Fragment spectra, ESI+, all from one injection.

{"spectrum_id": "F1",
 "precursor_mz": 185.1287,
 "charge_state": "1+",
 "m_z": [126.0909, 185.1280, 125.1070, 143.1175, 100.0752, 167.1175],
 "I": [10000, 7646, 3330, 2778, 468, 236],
 "ann": ["C7H12NO+", "C9H17N2O2+ (precursor)", "C7H13N2+", "C7H15N2O+", "C5H10NO+", ""]}
Result: Ion formula C9H17N2O2+; adduct and structure open. RT = 1.9 min

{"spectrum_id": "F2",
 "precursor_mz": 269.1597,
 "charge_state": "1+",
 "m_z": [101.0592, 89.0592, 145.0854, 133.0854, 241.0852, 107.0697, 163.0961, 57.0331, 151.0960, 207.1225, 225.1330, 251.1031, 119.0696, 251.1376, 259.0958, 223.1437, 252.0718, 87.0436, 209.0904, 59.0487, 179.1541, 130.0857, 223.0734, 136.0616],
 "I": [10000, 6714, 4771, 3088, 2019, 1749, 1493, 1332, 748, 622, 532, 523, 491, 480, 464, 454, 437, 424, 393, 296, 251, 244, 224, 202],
 "ann": ["C5H9O2+", "C4H9O2+", "C7H13O3+", "C6H13O3+", "", "C4H11O3+", "C7H15O4+", "C3H5O+", "C6H15O4+", "C9H19O5+", "C9H21O6+", "", "C5H11O3+", "", "", "", "", "C4H7O2+", "", "", "", "", "", ""]}
Result: Ion C11H25O7+, likely [M+H]+ of C11H24O7; structure open. Class: Glycerolipids. RT = 1.9 min.
Chance of each structure for C11H24O7 [M+H]+: 1,3-bis[2-(2-hydroxyethoxy)ethoxy]propan-2-ol, OCCOCCOCC(O)COCCOCCO, p=0.15; OCCOCCOCCOCC(O)COCCO (in silico), p=0.08; OCCOCCOCCOCCOCC(O)CO, p=0.08; 2-[2-[1,3-bis(2-hydroxyethoxy)propan-2-yloxy]ethoxy]ethanol, OCCOCCOC(COCCO)COCCO, p=0.04; something else, p=0.65

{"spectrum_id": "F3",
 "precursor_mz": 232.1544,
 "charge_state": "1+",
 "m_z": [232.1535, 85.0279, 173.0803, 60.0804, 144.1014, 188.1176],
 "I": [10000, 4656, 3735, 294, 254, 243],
 "ann": ["C11H22NO4+ (precursor)", "C4H5O2+", "C8H13O4+", "C3H10N+", "C7H14NO2+", ""]}
Result: Level 3: CAR 4:0 | C11H21NO4 | [M+H]+. RT = 2.0 min

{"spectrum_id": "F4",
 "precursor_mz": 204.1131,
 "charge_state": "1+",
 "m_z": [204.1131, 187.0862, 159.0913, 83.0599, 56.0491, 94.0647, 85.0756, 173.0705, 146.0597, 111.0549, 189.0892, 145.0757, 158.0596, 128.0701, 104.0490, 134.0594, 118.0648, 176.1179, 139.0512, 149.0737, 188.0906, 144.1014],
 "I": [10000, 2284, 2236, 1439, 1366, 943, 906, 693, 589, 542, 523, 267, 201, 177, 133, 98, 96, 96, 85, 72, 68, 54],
 "ann": ["C11H14N3O+ (precursor)", "C11H11N2O+", "C10H11N2+", "C4H7N2+", "C3H6N+", "C6H8N+", "C4H9N2+", "C10H9N2O+", "C9H8NO+", "C5H7N2O+", "", "C9H9N2+", "C10H8NO+", "", "C7H6N+", "", "C8H8N+", "C10H14N3+", "", "", "", ""]}
Result: Putatively 4-Aminoantipyrine (C11H13N3O, [M+H]+): Cc1c(N)c(=O)n(-c2ccccc2)n1C. Compound class: Organoheterocyclic compounds > Azoles. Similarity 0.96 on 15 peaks. RT = 2.3 min

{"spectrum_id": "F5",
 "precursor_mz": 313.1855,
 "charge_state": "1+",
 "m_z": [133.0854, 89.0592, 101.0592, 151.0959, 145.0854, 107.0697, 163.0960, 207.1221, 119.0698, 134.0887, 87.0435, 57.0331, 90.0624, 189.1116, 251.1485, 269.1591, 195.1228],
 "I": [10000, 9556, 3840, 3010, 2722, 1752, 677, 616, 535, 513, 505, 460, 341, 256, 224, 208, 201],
 "ann": ["C6H13O3+", "C4H9O2+", "C5H9O2+", "C6H15O4+", "C7H13O3+", "C4H11O3+", "C7H15O4+", "C9H19O5+", "C5H11O3+", "", "C4H7O2+", "C3H5O+", "", "", "", "", ""]}
Result: Ion C13H29O8+, likely [M+H]+ of C13H28O8; structure open. Class: Glycerolipids. RT = 2.4 min

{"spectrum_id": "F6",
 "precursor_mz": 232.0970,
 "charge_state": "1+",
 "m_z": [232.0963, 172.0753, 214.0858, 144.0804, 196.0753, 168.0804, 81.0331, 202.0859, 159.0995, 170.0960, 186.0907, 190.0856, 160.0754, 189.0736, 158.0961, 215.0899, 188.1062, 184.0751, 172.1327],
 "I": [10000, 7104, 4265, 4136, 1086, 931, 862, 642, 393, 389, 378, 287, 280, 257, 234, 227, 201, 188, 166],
 "ann": ["C13H14NO3+ (precursor)", "C11H10NO+", "C13H12NO2+", "C10H10N+", "C13H10NO+", "C12H10N+", "C5H5O+", "C12H12NO2+", "", "C12H12N+", "C12H12NO+", "C11H12NO2+", "", "", "", "", "", "", ""]}
Result: Ion formula C13H14NO3+; adduct and structure open. RT = 2.5 min

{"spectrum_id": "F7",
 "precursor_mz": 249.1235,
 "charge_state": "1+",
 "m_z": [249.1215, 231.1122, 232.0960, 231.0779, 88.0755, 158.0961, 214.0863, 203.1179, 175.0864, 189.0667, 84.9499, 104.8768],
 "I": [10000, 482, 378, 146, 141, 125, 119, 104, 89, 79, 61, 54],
 "ann": ["C13H17N2O3+ (precursor)", "C13H15N2O2+", "C13H14NO3+", "", "C4H10NO+", "C11H12N+", "C13H12NO2+", "C12H15N2O+", "C10H11N2O+", "", "", ""]}
Result: Ion formula C13H17N2O3+; adduct and structure open. RT = 2.5 min

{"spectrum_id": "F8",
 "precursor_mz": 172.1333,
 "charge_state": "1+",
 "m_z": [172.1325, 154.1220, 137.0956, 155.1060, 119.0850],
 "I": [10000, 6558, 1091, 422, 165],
 "ann": ["C9H18NO2+ (precursor)", "C9H16NO+", "C9H13O+", "C9H15O2+", "C9H11+"]}
Result: gabapentin, C9H17NO2, [M+H]+, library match (level 2). SMILES NCC1(CC(=O)O)CCCCC1. Compound class: Organic acids and derivatives > Carboxylic acids and derivatives. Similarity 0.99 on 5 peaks. RT = 2.5 min

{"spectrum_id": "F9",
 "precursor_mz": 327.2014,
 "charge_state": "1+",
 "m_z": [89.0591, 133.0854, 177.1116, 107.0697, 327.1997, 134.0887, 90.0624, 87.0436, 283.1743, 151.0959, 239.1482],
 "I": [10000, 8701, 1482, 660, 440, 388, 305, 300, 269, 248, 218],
 "ann": ["C4H9O2+", "C6H13O3+", "C8H17O4+", "C4H11O3+", "C14H31O8+ (precursor)", "", "", "", "", "", ""]}
Result: Ion formula C14H31O8+; adduct and structure open. Class: Organooxygen compounds. RT = 2.6 min

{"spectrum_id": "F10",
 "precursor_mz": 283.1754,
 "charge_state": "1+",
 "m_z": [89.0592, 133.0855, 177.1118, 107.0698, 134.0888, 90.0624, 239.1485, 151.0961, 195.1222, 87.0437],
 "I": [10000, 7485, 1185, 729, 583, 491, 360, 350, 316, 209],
 "ann": ["C4H9O2+", "C6H13O3+", "C8H17O4+", "", "", "", "C10H23O6+", "C6H15O4+", "C8H19O5+", "C4H7O2+"]}
Result: [M+H]+ of Hexaethylene glycol (C12H26O7); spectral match. OCCOCCOCCOCCOCCOCCO. Belongs to Organooxygen compounds. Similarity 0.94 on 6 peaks. RT = 2.6 min

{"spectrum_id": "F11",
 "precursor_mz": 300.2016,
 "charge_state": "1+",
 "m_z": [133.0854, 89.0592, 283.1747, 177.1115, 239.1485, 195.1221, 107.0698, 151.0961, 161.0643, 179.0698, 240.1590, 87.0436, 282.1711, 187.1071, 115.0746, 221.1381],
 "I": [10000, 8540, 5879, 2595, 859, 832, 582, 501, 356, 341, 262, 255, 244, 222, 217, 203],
 "ann": ["C6H13O3+", "C4H9O2+", "C12H27O7+", "", "C10H23O6+", "C8H19O5+", "C4H11O3+", "C6H15O4+", "", "", "", "", "", "", "", ""]}
Result: C12H26O7, seen as [M+NH4]+; assigned to Hexaethylene glycol, OCCOCCOCCOCCOCCOCCO. Class: Organooxygen compounds. RT = 2.6 min.
Chance of each structure for C12H26O7 [M+NH4]+: Hexaethylene glycol, OCCOCCOCCOCCOCCOCCO, p=0.93; something else, p=0.07

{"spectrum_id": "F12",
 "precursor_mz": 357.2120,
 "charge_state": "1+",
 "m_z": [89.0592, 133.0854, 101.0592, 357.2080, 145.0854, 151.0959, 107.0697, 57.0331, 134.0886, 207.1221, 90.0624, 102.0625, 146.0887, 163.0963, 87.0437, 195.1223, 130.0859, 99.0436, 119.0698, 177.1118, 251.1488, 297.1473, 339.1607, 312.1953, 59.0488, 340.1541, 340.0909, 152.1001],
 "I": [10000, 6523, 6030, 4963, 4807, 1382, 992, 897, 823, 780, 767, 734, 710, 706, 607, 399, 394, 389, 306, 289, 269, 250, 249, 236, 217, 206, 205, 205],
 "ann": ["C4H9O2+", "C6H13O3+", "C5H9O2+", "C15H33O9+ (precursor)", "C7H13O3+", "C6H15O4+", "C4H11O3+", "C3H5O+", "", "C9H19O5+", "", "", "", "C7H15O4+", "C4H7O2+", "", "", "", "", "", "", "", "", "", "", "", "", ""]}
Result: Ion C15H33O9+, likely [M+H]+ of C15H32O9; structure open. Class: Glycerolipids. RT = 2.7 min.
Chance of each structure for C15H32O9 [M+H]+: 1,3-bis[2-[2-(2-hydroxyethoxy)ethoxy]ethoxy]propan-2-ol, OCCOCCOCCOCC(O)COCCOCCOCCO, p=0.10; OCCOCCOCCOCCOCC(O)COCCOCCO (in silico), p=0.07; something else, p=0.83

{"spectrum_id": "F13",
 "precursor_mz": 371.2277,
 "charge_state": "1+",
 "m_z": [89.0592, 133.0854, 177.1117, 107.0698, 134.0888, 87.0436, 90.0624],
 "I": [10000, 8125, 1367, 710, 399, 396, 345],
 "ann": ["C4H9O2+", "C6H13O3+", "C8H17O4+", "C4H11O3+", "", "", ""]}
Result: [M+H]+ of C16H34O9: Octaethylene glycol, OCCOCCOCCOCCOCCOCCOCCOCCO, or an isomer much like it. Class: Organooxygen compounds. RT = 2.9 min.
Chance of each structure for C16H34O9 [M+H]+: Octaethylene glycol, OCCOCCOCCOCCOCCOCCOCCOCCO, p=0.46; something else, p=0.54

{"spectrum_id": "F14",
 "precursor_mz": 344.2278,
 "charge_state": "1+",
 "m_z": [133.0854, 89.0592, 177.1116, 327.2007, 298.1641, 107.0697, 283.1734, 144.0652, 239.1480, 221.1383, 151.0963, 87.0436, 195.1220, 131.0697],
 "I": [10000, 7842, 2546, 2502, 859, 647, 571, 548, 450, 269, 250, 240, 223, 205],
 "ann": ["C6H13O3+", "C4H9O2+", "C8H17O4+", "C14H31O8+", "", "C4H11O3+", "C12H27O7+", "", "C10H23O6+", "", "", "", "", ""]}
Result: C14H30O8, seen as [M+NH4]+; assigned to heptaethylene glycol, OCCOCCOCCOCCOCCOCCOCCO. Class: Organooxygen compounds. RT = 3.0 min.
Chance of each structure for C14H30O8 [M+NH4]+: heptaethylene glycol, OCCOCCOCCOCCOCCOCCOCCO, p=0.95; something else, p=0.05

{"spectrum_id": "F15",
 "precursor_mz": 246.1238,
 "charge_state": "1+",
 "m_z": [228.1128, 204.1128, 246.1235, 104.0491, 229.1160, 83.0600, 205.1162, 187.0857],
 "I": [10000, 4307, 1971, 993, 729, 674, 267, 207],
 "ann": ["C13H14N3O+", "C11H14N3O+", "C13H16N3O2+ (precursor)", "C7H6N+", "", "C4H7N2+", "", "C11H11N2O+"]}
Result: C13H15N3O2, seen as [M+H]+. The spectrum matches 4-Acetamidoantipyrine, CC(=O)Nc1c(C)n(C)n(-c2ccccc2)c1=O (MSI level 2). Belongs to Azoles. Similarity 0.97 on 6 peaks. RT = 3.0 min

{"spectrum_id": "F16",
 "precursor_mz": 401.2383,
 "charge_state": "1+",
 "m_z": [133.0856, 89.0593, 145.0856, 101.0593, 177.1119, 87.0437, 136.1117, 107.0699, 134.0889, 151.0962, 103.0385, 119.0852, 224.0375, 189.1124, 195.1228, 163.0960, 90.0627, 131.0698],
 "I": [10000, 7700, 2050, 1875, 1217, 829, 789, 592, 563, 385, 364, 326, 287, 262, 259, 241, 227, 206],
 "ann": ["C6H13O3+", "C4H9O2+", "C7H13O3+", "C5H9O2+", "C8H17O4+", "C4H7O2+", "", "C4H11O3+", "", "", "", "", "", "", "", "", "", ""]}
Result: Ion C17H37O10+, likely [M+H]+ of C17H36O10; structure open. RT = 3.0 min.
Chance of each structure for C17H36O10 [M+H]+: OCCOCCOCCOCCOCC(O)COCCOCCOCCO (in silico), p=0.08; OCCOCCOCCOCCOCC(CO)OCCOCCOCCO (in silico), p=0.03; something else, p=0.89

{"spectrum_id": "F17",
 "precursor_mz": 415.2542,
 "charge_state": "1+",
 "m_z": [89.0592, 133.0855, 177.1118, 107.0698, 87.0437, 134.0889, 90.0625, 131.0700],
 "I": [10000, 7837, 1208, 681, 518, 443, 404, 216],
 "ann": ["C4H9O2+", "C6H13O3+", "C8H17O4+", "C4H11O3+", "C4H7O2+", "", "", "C6H11O3+"]}
Result: Tentative: Nonaethylene glycol (C18H38O10, [M+H]+), OCCOCCOCCOCCOCCOCCOCCOCCOCCO, or a close isomer. (Organic oxygen compounds > Organooxygen compounds). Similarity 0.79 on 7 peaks. RT = 3.1 min

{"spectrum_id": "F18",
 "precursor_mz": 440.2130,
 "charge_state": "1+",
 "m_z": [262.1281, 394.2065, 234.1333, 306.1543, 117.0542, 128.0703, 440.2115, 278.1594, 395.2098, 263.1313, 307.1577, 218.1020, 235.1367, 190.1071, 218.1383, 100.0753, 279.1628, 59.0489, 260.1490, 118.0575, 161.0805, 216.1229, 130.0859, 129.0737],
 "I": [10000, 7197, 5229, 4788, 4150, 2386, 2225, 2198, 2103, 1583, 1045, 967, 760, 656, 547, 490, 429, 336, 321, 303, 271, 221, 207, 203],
 "ann": ["C11H20NO6+", "C17H32NO9+", "C10H20NO5+", "C13H24NO7+", "C5H9O3+", "C6H10NO2+", "C18H34NO11+ (precursor)", "C12H24NO6+", "", "", "", "C9H16NO5+", "", "C8H16NO4+", "C10H20NO4+", "C5H10NO+", "", "", "", "", "", "", "", ""]}
Result: Ion formula C18H34NO11+; adduct and structure open. Class: Carboxylic acids and derivatives. RT = 3.2 min

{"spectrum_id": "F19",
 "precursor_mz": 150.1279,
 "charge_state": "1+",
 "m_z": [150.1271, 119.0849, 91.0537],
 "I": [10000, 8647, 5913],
 "ann": ["C10H16N+ (precursor)", "C9H11+", "C7H7+"]}
Result: Ion formula C10H16N+; adduct and structure open. Class: Benzene and substituted derivatives. RT = 3.2 min

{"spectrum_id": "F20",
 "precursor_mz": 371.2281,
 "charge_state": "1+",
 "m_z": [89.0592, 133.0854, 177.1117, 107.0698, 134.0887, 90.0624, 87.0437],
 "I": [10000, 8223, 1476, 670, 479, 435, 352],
 "ann": ["C4H9O2+", "C6H13O3+", "C8H17O4+", "C4H11O3+", "", "", ""]}
Result: [M+H]+ of C16H34O9: Octaethylene glycol, OCCOCCOCCOCCOCCOCCOCCOCCO, or an isomer much like it. Class: Organooxygen compounds. RT = 3.2 min.
Chance of each structure for C16H34O9 [M+H]+: Octaethylene glycol, OCCOCCOCCOCCOCCOCCOCCOCCO, p=0.46; something else, p=0.54

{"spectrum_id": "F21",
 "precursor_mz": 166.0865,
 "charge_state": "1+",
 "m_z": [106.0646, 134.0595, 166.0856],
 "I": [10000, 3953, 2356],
 "ann": ["C7H8N+", "C8H8NO+", "C9H12NO2+ (precursor)"]}
Result: Ion C9H12NO2+, likely [M+H]+ of C9H11NO2; structure open. RT = 3.3 min

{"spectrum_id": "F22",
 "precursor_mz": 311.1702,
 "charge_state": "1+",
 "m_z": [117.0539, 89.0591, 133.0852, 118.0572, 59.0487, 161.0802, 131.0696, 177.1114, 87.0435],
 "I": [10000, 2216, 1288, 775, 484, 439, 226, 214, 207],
 "ann": ["C5H9O3+", "C4H9O2+", "C6H13O3+", "", "C3H7O+", "C7H13O4+", "", "", ""]}
Result: Ion formula C13H27O8+; adduct and structure open. Class: Carboxylic acids and derivatives. RT = 3.4 min

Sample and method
Source given for the study: environmental samples
MS platform: LTQ Orbitrap Elite
Sample metadata: material: seawater or river water; setting: river water (Tijuana River); method: LC-MS/MS positive mode, LTQ Orbitrap Elite; latitude and longitude as deposited: 32.55 N, 117.08 W; extract: PPL solid-phase extraction; site: Tijuana River
Data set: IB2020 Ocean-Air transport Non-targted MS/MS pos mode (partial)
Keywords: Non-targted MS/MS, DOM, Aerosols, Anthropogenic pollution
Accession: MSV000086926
